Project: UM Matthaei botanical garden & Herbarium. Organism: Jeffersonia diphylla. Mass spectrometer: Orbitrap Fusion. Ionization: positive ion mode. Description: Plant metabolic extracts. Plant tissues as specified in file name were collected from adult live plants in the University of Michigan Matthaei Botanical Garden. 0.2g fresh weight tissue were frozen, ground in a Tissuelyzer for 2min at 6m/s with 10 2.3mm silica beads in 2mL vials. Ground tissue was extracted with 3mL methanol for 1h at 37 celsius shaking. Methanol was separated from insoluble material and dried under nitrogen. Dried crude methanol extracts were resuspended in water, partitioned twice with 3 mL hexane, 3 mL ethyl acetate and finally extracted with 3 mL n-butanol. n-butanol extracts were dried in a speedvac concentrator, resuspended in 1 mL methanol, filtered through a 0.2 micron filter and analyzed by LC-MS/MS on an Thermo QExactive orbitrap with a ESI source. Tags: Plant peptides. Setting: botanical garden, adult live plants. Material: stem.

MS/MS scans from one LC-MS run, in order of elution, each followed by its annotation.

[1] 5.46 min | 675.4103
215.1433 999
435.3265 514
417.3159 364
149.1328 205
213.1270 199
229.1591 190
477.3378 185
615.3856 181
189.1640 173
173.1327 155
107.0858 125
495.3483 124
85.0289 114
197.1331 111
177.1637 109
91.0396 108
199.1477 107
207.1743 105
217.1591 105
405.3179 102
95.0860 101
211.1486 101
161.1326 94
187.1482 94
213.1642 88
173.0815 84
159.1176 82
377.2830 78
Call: Ion formula C38H59O10+; adduct and structure open.
Peak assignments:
- m/z 85.0289 C4H5O2+
- m/z 91.0396 C3H7O3+
- m/z 95.0860 C7H11+
- m/z 107.0858 C8H11+
- m/z 161.1326 C12H17+
- m/z 173.0815 C8H13O4+
- m/z 177.1637 C13H21+
- m/z 187.1482 C14H19+
- m/z 197.1331 C15H17+
- m/z 199.1477 C15H19+
- m/z 207.1743 C14H23O+
- m/z 211.1486 C16H19+
- m/z 213.1270 C15H17O+
- m/z 213.1642 C16H21+
- m/z 215.1433 C15H19O+
- m/z 217.1591 C15H21O+
- m/z 229.1591 C16H21O+
- m/z 377.2830 C27H37O+
- m/z 417.3159 C30H41O+
- m/z 435.3265 C30H43O2+
- m/z 477.3378 C32H45O3+
- m/z 495.3483 C32H47O4+

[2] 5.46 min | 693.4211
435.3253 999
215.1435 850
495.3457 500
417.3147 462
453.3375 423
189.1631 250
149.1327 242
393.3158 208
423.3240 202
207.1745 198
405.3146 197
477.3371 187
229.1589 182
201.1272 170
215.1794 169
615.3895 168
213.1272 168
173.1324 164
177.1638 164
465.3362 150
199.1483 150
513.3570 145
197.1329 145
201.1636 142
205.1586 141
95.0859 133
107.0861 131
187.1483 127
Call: Ion formula C38H61O11+; adduct and structure open.
Peak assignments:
- m/z 95.0859 C7H11+
- m/z 107.0861 C8H11+
- m/z 177.1638 C13H21+
- m/z 187.1483 C14H19+
- m/z 197.1329 C15H17+
- m/z 199.1483 C15H19+
- m/z 201.1272 C14H17O+
- m/z 201.1636 C15H21+
- m/z 205.1586 C14H21O+
- m/z 207.1745 C14H23O+
- m/z 213.1272 C15H17O+
- m/z 215.1435 C15H19O+
- m/z 215.1794 C16H23+
- m/z 229.1589 C16H21O+
- m/z 393.3158 C28H41O+
- m/z 405.3146 C29H41O+
- m/z 423.3240 C29H43O2+
- m/z 435.3253 C30H43O2+
- m/z 453.3375 C30H45O3+
- m/z 465.3362 C31H45O3+
- m/z 495.3457 C32H47O4+
- m/z 513.3570 C32H49O5+
- m/z 615.3895 C36H55O8+

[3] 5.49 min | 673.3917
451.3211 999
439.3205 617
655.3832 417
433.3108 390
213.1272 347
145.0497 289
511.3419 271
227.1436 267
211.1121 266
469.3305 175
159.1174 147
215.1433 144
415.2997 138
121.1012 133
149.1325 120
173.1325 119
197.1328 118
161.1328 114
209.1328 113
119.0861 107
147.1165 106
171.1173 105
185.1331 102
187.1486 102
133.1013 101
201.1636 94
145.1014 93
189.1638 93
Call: Ion formula C38H57O10+; adduct and structure open.
Peak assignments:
- m/z 119.0861 C9H11+
- m/z 121.1012 C9H13+
- m/z 133.1013 C10H13+
- m/z 145.0497 C6H9O4+
- m/z 145.1014 C11H13+
- m/z 147.1165 C11H15+
- m/z 161.1328 C12H17+
- m/z 171.1173 C13H15+
- m/z 185.1331 C14H17+
- m/z 187.1486 C14H19+
- m/z 197.1328 C15H17+
- m/z 201.1636 C15H21+
- m/z 209.1328 C16H17+
- m/z 211.1121 C15H15O+
- m/z 213.1272 C15H17O+
- m/z 215.1433 C15H19O+
- m/z 227.1436 C16H19O+
- m/z 415.2997 C30H39O+
- m/z 433.3108 C30H41O2+
- m/z 439.3205 C29H43O3+
- m/z 451.3211 C30H43O3+
- m/z 469.3305 C30H45O4+
- m/z 511.3419 C32H47O5+
- m/z 655.3832 C38H55O9+

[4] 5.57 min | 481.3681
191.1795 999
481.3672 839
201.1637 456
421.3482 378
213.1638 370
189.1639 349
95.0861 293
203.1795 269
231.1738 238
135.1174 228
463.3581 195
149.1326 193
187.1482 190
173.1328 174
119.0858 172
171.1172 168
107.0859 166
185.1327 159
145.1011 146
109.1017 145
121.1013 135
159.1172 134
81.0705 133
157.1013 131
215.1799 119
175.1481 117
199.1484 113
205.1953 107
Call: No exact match. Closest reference: 4,5,9,9,13,20,20-heptamethyl-24-oxahexacyclo[17.3.2.0<1,18>.0<4,17>.0<5,14>.0< 8,13>]tetracos-10-yl acetate, CC(=O)OC1CCC2(C)C(CCC3(C)C2CCC2C4C5OCC4(CCC5(C)C)CCC23C)C1(C)C ([M+H-H2O]+ 467.3884), shifted by +13.9793 (+O -H2). Ion formula C32H49O3+. Reads as CH2 oxidized to a carbonyl. The formula is firmer than the structure.
Peak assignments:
- m/z 81.0705 C6H9+
- m/z 95.0861 C7H11+
- m/z 107.0859 C8H11+
- m/z 109.1017 C8H13+
- m/z 119.0858 C9H11+
- m/z 121.1013 C9H13+
- m/z 135.1174 C10H15+
- m/z 145.1011 C11H13+
- m/z 175.1481 C13H19+
- m/z 187.1482 C14H19+
- m/z 191.1795 C14H23+
- m/z 201.1637 C15H21+
- m/z 203.1795 C15H23+
- m/z 205.1953 C15H25+
- m/z 213.1638 C16H21+
- m/z 215.1799 C16H23+
- m/z 231.1738 C16H23O+
- m/z 421.3482 C30H45O+
- m/z 481.3672 precursor

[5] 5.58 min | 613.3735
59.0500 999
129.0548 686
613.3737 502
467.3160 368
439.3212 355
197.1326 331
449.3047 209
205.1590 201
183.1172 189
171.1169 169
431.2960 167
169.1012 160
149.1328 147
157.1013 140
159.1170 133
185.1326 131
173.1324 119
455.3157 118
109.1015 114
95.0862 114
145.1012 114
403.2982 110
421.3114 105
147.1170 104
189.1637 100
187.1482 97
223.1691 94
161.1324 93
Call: Ion formula C36H53O8+; adduct and structure open.
Peak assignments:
- m/z 59.0500 C3H7O+
- m/z 95.0862 C7H11+
- m/z 109.1015 C8H13+
- m/z 129.0548 C6H9O3+
- m/z 145.1012 C11H13+
- m/z 147.1170 C11H15+
- m/z 157.1013 C12H13+
- m/z 161.1324 C12H17+
- m/z 169.1012 C13H13+
- m/z 171.1169 C13H15+
- m/z 183.1172 C14H15+
- m/z 185.1326 C14H17+
- m/z 187.1482 C14H19+
- m/z 197.1326 C15H17+
- m/z 205.1590 C14H21O+
- m/z 223.1691 C14H23O2+
- m/z 403.2982 C29H39O+
- m/z 421.3114 C29H41O2+
- m/z 431.2960 C30H39O2+
- m/z 439.3212 C29H43O3+
- m/z 449.3047 C30H41O3+
- m/z 455.3157 C29H43O4+
- m/z 467.3160 C30H43O4+
- m/z 613.3737 precursor

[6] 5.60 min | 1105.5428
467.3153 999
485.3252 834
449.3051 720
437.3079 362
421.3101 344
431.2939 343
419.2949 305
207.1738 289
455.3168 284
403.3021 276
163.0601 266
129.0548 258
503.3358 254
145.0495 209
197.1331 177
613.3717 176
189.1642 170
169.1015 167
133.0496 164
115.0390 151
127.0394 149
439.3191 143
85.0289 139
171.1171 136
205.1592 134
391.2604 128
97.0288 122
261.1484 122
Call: C53H85O24+; most likely C53H84O24 as [M+H]+. No structure assigned. Likely class: Prenol lipids.
Peak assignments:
- m/z 85.0289 C4H5O2+
- m/z 97.0288 C5H5O2+
- m/z 115.0390 C5H7O3+
- m/z 127.0394 C6H7O3+
- m/z 129.0548 C6H9O3+
- m/z 133.0496 C5H9O4+
- m/z 145.0495 C6H9O4+
- m/z 163.0601 C6H11O5+
- m/z 169.1015 C13H13+
- m/z 171.1171 C13H15+
- m/z 197.1331 C15H17+
- m/z 205.1592 C14H21O+
- m/z 207.1738 C14H23O+
- m/z 261.1484 C16H21O3+
- m/z 403.3021 C29H39O+
- m/z 419.2949 C29H39O2+
- m/z 421.3101 C29H41O2+
- m/z 431.2939 C30H39O2+
- m/z 439.3191 C29H43O3+
- m/z 449.3051 C30H41O3+
- m/z 455.3168 C29H43O4+
- m/z 467.3153 C30H43O4+
- m/z 485.3252 C30H45O5+
- m/z 503.3358 C30H47O6+
- m/z 613.3717 C36H53O8+

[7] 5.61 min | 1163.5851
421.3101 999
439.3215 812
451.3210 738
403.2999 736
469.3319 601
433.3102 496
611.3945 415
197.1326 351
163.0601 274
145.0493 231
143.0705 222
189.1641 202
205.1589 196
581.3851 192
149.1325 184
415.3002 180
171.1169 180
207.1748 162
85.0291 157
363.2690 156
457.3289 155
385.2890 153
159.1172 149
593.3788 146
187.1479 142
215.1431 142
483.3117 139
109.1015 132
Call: C56H91O25+; most likely C56H90O25 as [M+H]+. No structure assigned.
Peak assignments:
- m/z 85.0291 C4H5O2+
- m/z 109.1015 C8H13+
- m/z 143.0705 C7H11O3+
- m/z 145.0493 C6H9O4+
- m/z 163.0601 C6H11O5+
- m/z 171.1169 C13H15+
- m/z 187.1479 C14H19+
- m/z 197.1326 C15H17+
- m/z 205.1589 C14H21O+
- m/z 207.1748 C14H23O+
- m/z 215.1431 C15H19O+
- m/z 363.2690 C26H35O+
- m/z 385.2890 C29H37+
- m/z 403.2999 C29H39O+
- m/z 415.3002 C30H39O+
- m/z 421.3101 C29H41O2+
- m/z 433.3102 C30H41O2+
- m/z 439.3215 C29H43O3+
- m/z 451.3210 C30H43O3+
- m/z 469.3319 C30H45O4+
- m/z 483.3117 C30H43O5+

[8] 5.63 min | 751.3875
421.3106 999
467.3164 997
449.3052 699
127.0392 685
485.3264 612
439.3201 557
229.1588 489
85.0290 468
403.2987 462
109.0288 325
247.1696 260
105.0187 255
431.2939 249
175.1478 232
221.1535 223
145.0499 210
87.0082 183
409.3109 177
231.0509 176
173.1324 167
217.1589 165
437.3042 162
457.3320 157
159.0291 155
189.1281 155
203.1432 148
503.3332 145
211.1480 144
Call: C39H59O14+; most likely C39H58O14 as [M+H]+. No structure assigned.
Possible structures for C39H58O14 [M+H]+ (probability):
- CC1(C)CCC2(C(=O)O)CCC3(C)C(=CCC4C5(C)CC(O)C(O)C(C)(C(=O)OC6OC(COC(=O)CC(=O)O)C(O)C(O)C6O)C5CCC43C)C2C1, p=10%
- not listed, p=90%
Peak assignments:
- m/z 85.0290 C4H5O2+
- m/z 87.0082 C3H3O3+
- m/z 105.0187 C3H5O4+
- m/z 109.0288 C6H5O2+
- m/z 127.0392 C6H7O3+
- m/z 145.0499 C6H9O4+
- m/z 159.0291 C6H7O5+
- m/z 175.1478 C13H19+
- m/z 189.1281 C13H17O+
- m/z 203.1432 C14H19O+
- m/z 211.1480 C16H19+
- m/z 217.1589 C15H21O+
- m/z 221.1535 C14H21O2+
- m/z 229.1588 C16H21O+
- m/z 231.0509 C9H11O7+
- m/z 247.1696 C16H23O2+
- m/z 403.2987 C29H39O+
- m/z 409.3109 C28H41O2+
- m/z 421.3106 C29H41O2+
- m/z 431.2939 C30H39O2+
- m/z 437.3042 C29H41O3+
- m/z 439.3201 C29H43O3+
- m/z 449.3052 C30H41O3+
- m/z 457.3320 C29H45O4+
- m/z 467.3164 C30H43O4+
- m/z 485.3264 C30H45O5+

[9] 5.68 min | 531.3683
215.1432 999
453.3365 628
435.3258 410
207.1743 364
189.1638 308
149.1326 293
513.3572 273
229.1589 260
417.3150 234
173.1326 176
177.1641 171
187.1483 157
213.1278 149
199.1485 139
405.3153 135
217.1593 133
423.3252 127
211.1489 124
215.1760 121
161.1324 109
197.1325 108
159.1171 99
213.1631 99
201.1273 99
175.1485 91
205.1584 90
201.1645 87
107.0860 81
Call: Ion formula C32H51O6+; adduct and structure open.
Peak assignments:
- m/z 107.0860 C8H11+
- m/z 161.1324 C12H17+
- m/z 175.1485 C13H19+
- m/z 177.1641 C13H21+
- m/z 187.1483 C14H19+
- m/z 197.1325 C15H17+
- m/z 199.1485 C15H19+
- m/z 201.1273 C14H17O+
- m/z 201.1645 C15H21+
- m/z 205.1584 C14H21O+
- m/z 207.1743 C14H23O+
- m/z 211.1489 C16H19+
- m/z 213.1278 C15H17O+
- m/z 213.1631 C16H21+
- m/z 215.1432 C15H19O+
- m/z 217.1593 C15H21O+
- m/z 229.1589 C16H21O+
- m/z 405.3153 C29H41O+
- m/z 417.3150 C30H41O+
- m/z 423.3252 C29H43O2+
- m/z 435.3258 C30H43O2+
- m/z 453.3365 C30H45O3+
- m/z 513.3572 C32H49O5+

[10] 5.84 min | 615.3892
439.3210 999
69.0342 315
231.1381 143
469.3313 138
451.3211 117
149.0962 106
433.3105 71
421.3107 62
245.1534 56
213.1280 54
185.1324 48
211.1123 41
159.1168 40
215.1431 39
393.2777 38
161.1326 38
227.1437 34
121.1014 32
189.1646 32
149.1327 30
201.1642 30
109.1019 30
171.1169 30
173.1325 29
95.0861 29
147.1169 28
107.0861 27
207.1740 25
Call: Ion formula C36H55O8+; adduct and structure open.
Peak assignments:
- m/z 69.0342 C4H5O+
- m/z 149.0962 C10H13O+
- m/z 185.1324 C14H17+
- m/z 211.1123 C15H15O+
- m/z 213.1280 C15H17O+
- m/z 231.1381 C15H19O2+
- m/z 245.1534 C16H21O2+
- m/z 421.3107 C29H41O2+
- m/z 433.3105 C30H41O2+
- m/z 439.3210 C29H43O3+
- m/z 451.3211 C30H43O3+
- m/z 469.3313 C30H45O4+

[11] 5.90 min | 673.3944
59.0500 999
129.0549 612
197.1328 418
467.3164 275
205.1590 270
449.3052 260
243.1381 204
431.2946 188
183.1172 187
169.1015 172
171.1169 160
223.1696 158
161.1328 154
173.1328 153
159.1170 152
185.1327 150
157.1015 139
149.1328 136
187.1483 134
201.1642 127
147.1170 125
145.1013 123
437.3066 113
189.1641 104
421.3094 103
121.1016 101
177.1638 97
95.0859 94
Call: Ion formula C38H57O10+; adduct and structure open.
Peak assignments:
- m/z 59.0500 C3H7O+
- m/z 95.0859 C7H11+
- m/z 121.1016 C9H13+
- m/z 129.0549 C6H9O3+
- m/z 145.1013 C11H13+
- m/z 147.1170 C11H15+
- m/z 157.1015 C12H13+
- m/z 161.1328 C12H17+
- m/z 169.1015 C13H13+
- m/z 171.1169 C13H15+
- m/z 177.1638 C13H21+
- m/z 183.1172 C14H15+
- m/z 185.1327 C14H17+
- m/z 187.1483 C14H19+
- m/z 197.1328 C15H17+
- m/z 201.1642 C15H21+
- m/z 205.1590 C14H21O+
- m/z 223.1696 C14H23O2+
- m/z 243.1381 C16H19O2+
- m/z 421.3094 C29H41O2+
- m/z 431.2946 C30H39O2+
- m/z 437.3066 C29H41O3+
- m/z 449.3052 C30H41O3+
- m/z 467.3164 C30H43O4+

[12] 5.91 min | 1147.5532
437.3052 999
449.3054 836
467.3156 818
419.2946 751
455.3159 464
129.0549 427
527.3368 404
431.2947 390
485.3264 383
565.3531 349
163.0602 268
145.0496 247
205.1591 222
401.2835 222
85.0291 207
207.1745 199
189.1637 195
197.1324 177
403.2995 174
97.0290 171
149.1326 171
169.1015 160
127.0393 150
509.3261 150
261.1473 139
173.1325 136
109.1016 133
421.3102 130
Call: Ion formula C55H87O25+; adduct and structure open.
Peak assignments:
- m/z 85.0291 C4H5O2+
- m/z 97.0290 C5H5O2+
- m/z 109.1016 C8H13+
- m/z 127.0393 C6H7O3+
- m/z 129.0549 C6H9O3+
- m/z 145.0496 C6H9O4+
- m/z 163.0602 C6H11O5+
- m/z 169.1015 C13H13+
- m/z 197.1324 C15H17+
- m/z 205.1591 C14H21O+
- m/z 207.1745 C14H23O+
- m/z 401.2835 C29H37O+
- m/z 403.2995 C29H39O+
- m/z 419.2946 C29H39O2+
- m/z 421.3102 C29H41O2+
- m/z 431.2947 C30H39O2+
- m/z 437.3052 C29H41O3+
- m/z 449.3054 C30H41O3+
- m/z 455.3159 C29H43O4+
- m/z 467.3156 C30H43O4+
- m/z 485.3264 C30H45O5+
- m/z 509.3261 C32H45O5+

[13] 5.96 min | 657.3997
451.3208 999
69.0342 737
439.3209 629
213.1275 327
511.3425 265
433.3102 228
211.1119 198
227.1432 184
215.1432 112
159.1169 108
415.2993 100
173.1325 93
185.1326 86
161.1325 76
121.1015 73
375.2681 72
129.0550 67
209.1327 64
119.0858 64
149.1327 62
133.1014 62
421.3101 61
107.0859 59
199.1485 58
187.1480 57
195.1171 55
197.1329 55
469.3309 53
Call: Ion formula C38H57O9+; adduct and structure open.
Peak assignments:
- m/z 69.0342 C4H5O+
- m/z 107.0859 C8H11+
- m/z 119.0858 C9H11+
- m/z 121.1015 C9H13+
- m/z 129.0550 C6H9O3+
- m/z 133.1014 C10H13+
- m/z 161.1325 C12H17+
- m/z 185.1326 C14H17+
- m/z 187.1480 C14H19+
- m/z 195.1171 C15H15+
- m/z 197.1329 C15H17+
- m/z 199.1485 C15H19+
- m/z 209.1327 C16H17+
- m/z 211.1119 C15H15O+
- m/z 213.1275 C15H17O+
- m/z 215.1432 C15H19O+
- m/z 227.1432 C16H19O+
- m/z 375.2681 C27H35O+
- m/z 415.2993 C30H39O+
- m/z 421.3101 C29H41O2+
- m/z 433.3102 C30H41O2+
- m/z 439.3209 C29H43O3+
- m/z 451.3208 C30H43O3+
- m/z 469.3309 C30H45O4+
- m/z 511.3425 C32H47O5+

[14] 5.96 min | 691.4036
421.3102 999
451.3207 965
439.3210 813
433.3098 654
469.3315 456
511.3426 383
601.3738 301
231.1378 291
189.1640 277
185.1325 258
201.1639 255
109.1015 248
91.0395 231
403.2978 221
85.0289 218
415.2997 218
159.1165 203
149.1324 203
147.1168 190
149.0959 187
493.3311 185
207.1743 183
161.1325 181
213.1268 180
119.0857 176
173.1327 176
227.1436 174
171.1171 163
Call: Ion formula C38H59O11+; adduct and structure open.
Peak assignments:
- m/z 85.0289 C4H5O2+
- m/z 91.0395 C3H7O3+
- m/z 109.1015 C8H13+
- m/z 119.0857 C9H11+
- m/z 147.1168 C11H15+
- m/z 149.0959 C10H13O+
- m/z 161.1325 C12H17+
- m/z 171.1171 C13H15+
- m/z 185.1325 C14H17+
- m/z 201.1639 C15H21+
- m/z 207.1743 C14H23O+
- m/z 213.1268 C15H17O+
- m/z 227.1436 C16H19O+
- m/z 231.1378 C15H19O2+
- m/z 421.3102 C29H41O2+
- m/z 433.3098 C30H41O2+
- m/z 439.3210 C29H43O3+
- m/z 451.3207 C30H43O3+
- m/z 469.3315 C30H45O4+
- m/z 493.3311 C32H45O4+
- m/z 511.3426 C32H47O5+
- m/z 601.3738 C35H53O8+

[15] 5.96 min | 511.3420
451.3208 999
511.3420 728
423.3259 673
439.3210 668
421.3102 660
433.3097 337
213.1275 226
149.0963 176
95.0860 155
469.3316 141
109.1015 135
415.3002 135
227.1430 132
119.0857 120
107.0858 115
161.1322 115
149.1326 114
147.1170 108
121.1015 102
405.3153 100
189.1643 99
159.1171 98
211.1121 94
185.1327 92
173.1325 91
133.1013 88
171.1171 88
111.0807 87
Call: Ion formula C32H47O5+; adduct and structure open.
Peak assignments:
- m/z 95.0860 C7H11+
- m/z 107.0858 C8H11+
- m/z 109.1015 C8H13+
- m/z 111.0807 C7H11O+
- m/z 119.0857 C9H11+
- m/z 121.1015 C9H13+
- m/z 133.1013 C10H13+
- m/z 147.1170 C11H15+
- m/z 149.0963 C10H13O+
- m/z 161.1322 C12H17+
- m/z 171.1171 C13H15+
- m/z 185.1327 C14H17+
- m/z 211.1121 C15H15O+
- m/z 213.1275 C15H17O+
- m/z 227.1430 C16H19O+
- m/z 405.3153 C29H41O+
- m/z 415.3002 C30H39O+
- m/z 421.3102 C29H41O2+
- m/z 423.3259 C29H43O2+
- m/z 433.3097 C30H41O2+
- m/z 439.3210 C29H43O3+
- m/z 451.3208 C30H43O3+
- m/z 469.3316 C30H45O4+
- m/z 511.3420 precursor

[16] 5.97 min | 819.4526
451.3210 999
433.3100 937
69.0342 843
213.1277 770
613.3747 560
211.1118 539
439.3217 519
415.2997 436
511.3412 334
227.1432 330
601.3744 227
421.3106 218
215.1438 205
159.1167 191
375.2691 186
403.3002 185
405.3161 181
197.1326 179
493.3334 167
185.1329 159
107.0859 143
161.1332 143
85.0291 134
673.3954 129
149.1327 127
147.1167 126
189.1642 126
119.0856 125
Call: Ion formula C44H67O14+; adduct and structure open.
Peak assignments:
- m/z 69.0342 C4H5O+
- m/z 85.0291 C4H5O2+
- m/z 107.0859 C8H11+
- m/z 119.0856 C9H11+
- m/z 147.1167 C11H15+
- m/z 161.1332 C12H17+
- m/z 185.1329 C14H17+
- m/z 197.1326 C15H17+
- m/z 211.1118 C15H15O+
- m/z 213.1277 C15H17O+
- m/z 215.1438 C15H19O+
- m/z 227.1432 C16H19O+
- m/z 375.2691 C27H35O+
- m/z 403.3002 C29H39O+
- m/z 405.3161 C29H41O+
- m/z 415.2997 C30H39O+
- m/z 421.3106 C29H41O2+
- m/z 433.3100 C30H41O2+
- m/z 439.3217 C29H43O3+
- m/z 451.3210 C30H43O3+
- m/z 493.3334 C32H45O4+
- m/z 511.3412 C32H47O5+
- m/z 601.3744 C35H53O8+
- m/z 613.3747 C36H53O8+
- m/z 673.3954 C38H57O10+

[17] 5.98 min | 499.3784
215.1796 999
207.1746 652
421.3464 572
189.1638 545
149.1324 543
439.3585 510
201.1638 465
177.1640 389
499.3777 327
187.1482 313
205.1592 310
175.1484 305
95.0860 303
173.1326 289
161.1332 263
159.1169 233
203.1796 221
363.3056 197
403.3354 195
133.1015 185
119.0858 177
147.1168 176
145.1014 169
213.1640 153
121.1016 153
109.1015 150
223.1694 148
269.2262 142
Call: Ion formula C32H51O4+; adduct and structure open. Likely class: Prenol lipids.
Peak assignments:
- m/z 95.0860 C7H11+
- m/z 109.1015 C8H13+
- m/z 119.0858 C9H11+
- m/z 121.1016 C9H13+
- m/z 133.1015 C10H13+
- m/z 145.1014 C11H13+
- m/z 147.1168 C11H15+
- m/z 161.1332 C12H17+
- m/z 175.1484 C13H19+
- m/z 177.1640 C13H21+
- m/z 187.1482 C14H19+
- m/z 201.1638 C15H21+
- m/z 203.1796 C15H23+
- m/z 205.1592 C14H21O+
- m/z 207.1746 C14H23O+
- m/z 213.1640 C16H21+
- m/z 215.1796 C16H23+
- m/z 223.1694 C14H23O2+
- m/z 269.2262 C20H29+
- m/z 363.3056 C27H39+
- m/z 403.3354 C30H43+
- m/z 421.3464 C30H45O+
- m/z 439.3585 C30H47O2+
- m/z 499.3777 precursor

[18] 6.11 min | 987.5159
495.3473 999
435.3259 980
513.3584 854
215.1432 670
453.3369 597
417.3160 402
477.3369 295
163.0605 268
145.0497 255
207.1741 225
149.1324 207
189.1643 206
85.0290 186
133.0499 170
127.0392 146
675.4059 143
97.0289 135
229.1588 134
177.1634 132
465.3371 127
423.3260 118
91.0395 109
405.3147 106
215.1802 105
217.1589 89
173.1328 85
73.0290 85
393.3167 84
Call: C49H79O20+; most likely C49H78O20 as [M+H]+. No structure assigned.
Peak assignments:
- m/z 73.0290 C3H5O2+
- m/z 85.0290 C4H5O2+
- m/z 91.0395 C3H7O3+
- m/z 97.0289 C5H5O2+
- m/z 127.0392 C6H7O3+
- m/z 133.0499 C5H9O4+
- m/z 145.0497 C6H9O4+
- m/z 163.0605 C6H11O5+
- m/z 177.1634 C13H21+
- m/z 207.1741 C14H23O+
- m/z 215.1432 C15H19O+
- m/z 215.1802 C16H23+
- m/z 217.1589 C15H21O+
- m/z 229.1588 C16H21O+
- m/z 393.3167 C28H41O+
- m/z 405.3147 C29H41O+
- m/z 417.3160 C30H41O+
- m/z 423.3260 C29H43O2+
- m/z 435.3259 C30H43O2+
- m/z 453.3369 C30H45O3+
- m/z 465.3371 C31H45O3+
- m/z 477.3369 C32H45O3+
- m/z 495.3473 C32H47O4+
- m/z 513.3584 C32H49O5+

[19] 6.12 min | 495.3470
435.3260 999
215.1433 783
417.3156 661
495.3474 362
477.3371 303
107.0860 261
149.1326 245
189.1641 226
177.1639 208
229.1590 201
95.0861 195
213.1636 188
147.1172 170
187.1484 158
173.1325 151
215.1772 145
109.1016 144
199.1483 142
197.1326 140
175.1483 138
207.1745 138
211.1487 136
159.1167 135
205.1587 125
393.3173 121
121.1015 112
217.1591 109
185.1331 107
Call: Ion formula C32H47O4+; adduct and structure open. Likely class: Prenol lipids. Possibly an in-source product of 18.
Peak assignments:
- m/z 95.0861 C7H11+
- m/z 107.0860 C8H11+
- m/z 109.1016 C8H13+
- m/z 121.1015 C9H13+
- m/z 147.1172 C11H15+
- m/z 175.1483 C13H19+
- m/z 177.1639 C13H21+
- m/z 185.1331 C14H17+
- m/z 187.1484 C14H19+
- m/z 197.1326 C15H17+
- m/z 199.1483 C15H19+
- m/z 205.1587 C14H21O+
- m/z 207.1745 C14H23O+
- m/z 211.1487 C16H19+
- m/z 213.1636 C16H21+
- m/z 215.1433 C15H19O+
- m/z 217.1591 C15H21O+
- m/z 229.1590 C16H21O+
- m/z 393.3173 C28H41O+
- m/z 417.3156 C30H41O+
- m/z 435.3260 C30H43O2+
- m/z 477.3371 C32H45O3+
- m/z 495.3474 precursor

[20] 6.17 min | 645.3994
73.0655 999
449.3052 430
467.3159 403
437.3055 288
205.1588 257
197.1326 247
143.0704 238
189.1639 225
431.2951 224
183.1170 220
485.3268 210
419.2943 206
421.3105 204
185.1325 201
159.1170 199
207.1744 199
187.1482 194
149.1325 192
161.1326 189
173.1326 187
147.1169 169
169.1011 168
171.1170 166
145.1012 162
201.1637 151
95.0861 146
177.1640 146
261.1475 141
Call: Ion formula C37H57O9+; adduct and structure open.
Peak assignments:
- m/z 73.0655 C4H9O+
- m/z 95.0861 C7H11+
- m/z 143.0704 C7H11O3+
- m/z 145.1012 C11H13+
- m/z 147.1169 C11H15+
- m/z 161.1326 C12H17+
- m/z 169.1011 C13H13+
- m/z 171.1170 C13H15+
- m/z 177.1640 C13H21+
- m/z 183.1170 C14H15+
- m/z 185.1325 C14H17+
- m/z 187.1482 C14H19+
- m/z 197.1326 C15H17+
- m/z 201.1637 C15H21+
- m/z 205.1588 C14H21O+
- m/z 207.1744 C14H23O+
- m/z 261.1475 C16H21O3+
- m/z 419.2943 C29H39O2+
- m/z 421.3105 C29H41O2+
- m/z 437.3055 C29H41O3+
- m/z 449.3052 C30H41O3+
- m/z 467.3159 C30H43O4+
- m/z 485.3268 C30H45O5+

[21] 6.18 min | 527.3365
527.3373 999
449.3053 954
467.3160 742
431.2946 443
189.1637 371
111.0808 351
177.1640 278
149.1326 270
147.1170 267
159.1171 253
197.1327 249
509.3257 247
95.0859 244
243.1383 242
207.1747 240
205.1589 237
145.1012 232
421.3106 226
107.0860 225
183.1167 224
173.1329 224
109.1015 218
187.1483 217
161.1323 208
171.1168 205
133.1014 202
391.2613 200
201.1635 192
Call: Ion formula C32H47O6+; adduct and structure open.
Peak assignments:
- m/z 95.0859 C7H11+
- m/z 107.0860 C8H11+
- m/z 109.1015 C8H13+
- m/z 111.0808 C7H11O+
- m/z 133.1014 C10H13+
- m/z 145.1012 C11H13+
- m/z 147.1170 C11H15+
- m/z 161.1323 C12H17+
- m/z 171.1168 C13H15+
- m/z 177.1640 C13H21+
- m/z 183.1167 C14H15+
- m/z 187.1483 C14H19+
- m/z 197.1327 C15H17+
- m/z 201.1635 C15H21+
- m/z 205.1589 C14H21O+
- m/z 207.1747 C14H23O+
- m/z 243.1383 C16H19O2+
- m/z 421.3106 C29H41O2+
- m/z 431.2946 C30H39O2+
- m/z 449.3053 C30H41O3+
- m/z 467.3160 C30H43O4+
- m/z 509.3257 C32H45O5+
- m/z 527.3373 precursor

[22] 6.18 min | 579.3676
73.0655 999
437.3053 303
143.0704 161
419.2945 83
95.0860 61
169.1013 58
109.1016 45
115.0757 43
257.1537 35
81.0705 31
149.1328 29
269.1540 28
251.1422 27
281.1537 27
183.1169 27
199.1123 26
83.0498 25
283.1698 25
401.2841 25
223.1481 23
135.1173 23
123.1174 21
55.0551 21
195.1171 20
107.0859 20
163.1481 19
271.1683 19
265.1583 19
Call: Ion formula C36H51O6+; adduct and structure open.
Peak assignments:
- m/z 73.0655 C4H9O+
- m/z 95.0860 C7H11+
- m/z 109.1016 C8H13+
- m/z 115.0757 C6H11O2+
- m/z 143.0704 C7H11O3+
- m/z 169.1013 C13H13+
- m/z 419.2945 C29H39O2+
- m/z 437.3053 C29H41O3+
